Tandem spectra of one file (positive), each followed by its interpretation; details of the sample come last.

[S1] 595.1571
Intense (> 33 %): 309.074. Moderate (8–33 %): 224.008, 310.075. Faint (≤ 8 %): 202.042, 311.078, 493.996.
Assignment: Ion formula C32H28NaO10+; adduct and structure open. Likely class: Coumarins and derivatives. Retention 4.7 min.

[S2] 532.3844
Intense (> 33 %): 515.361 [C28H51O8+ loss of NH3], 532.384 [C28H54NO8+ (precursor)]. Moderate (8–33 %): 89.059, 121.063 [C8H9O+], 133.087, 147.083, 165.091 [C10H13O2+], 233.191 [C16H25O+], 277.216 [C18H29O2+], 321.244, 403.228, 516.364. Faint (≤ 8 %): 322.254, 517.339.
Assignment: Ion formula C28H54NO8+; adduct and structure open. Likely class: Benzene and substituted derivatives. Retention 7.6 min.

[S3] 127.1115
Intense (> 33 %): 127.111 [C8H15O+ (precursor)]. Moderate (8–33 %): 95.086 [C7H11+ loss of CH4O], 109.098. Faint (≤ 8 %): 81.033, 85.065 [C5H9O+ loss of C3H6], 85.961, 114.042.
Assignment: Ion formula C8H15O+; adduct and structure open. Retention 6.2 min.

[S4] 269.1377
Intense (> 33 %): 107.084 [C8H11+], 135.079 [C9H11O+], 163.075 [C10H11O2+], 181.122 [C11H17O2+ loss of C3H4O3], 241.144 [C13H21O4+ loss of CO]. Moderate (8–33 %): 108.087, 164.078, 167.107 [C10H15O2+], 182.126, 191.107 [C12H15O2+ loss of C2H6O3], 195.101 [C11H15O3+ loss of C3H6O2], 209.115 [C12H17O3+ loss of C2H4O2], 269.141 [C14H21O5+ (precursor)]. Faint (≤ 8 %): 91.054 [C7H7+].
Assignment: Ion formula C14H21O5+; adduct and structure open. Retention 5.7 min.

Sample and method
Organism or sample type: Citrus medica
Instrument: maXis 4G
Preparation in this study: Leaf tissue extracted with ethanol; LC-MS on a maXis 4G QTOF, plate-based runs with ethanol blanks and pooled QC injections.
Strain: Citron
Extract: ethanol
Material: leaf
Data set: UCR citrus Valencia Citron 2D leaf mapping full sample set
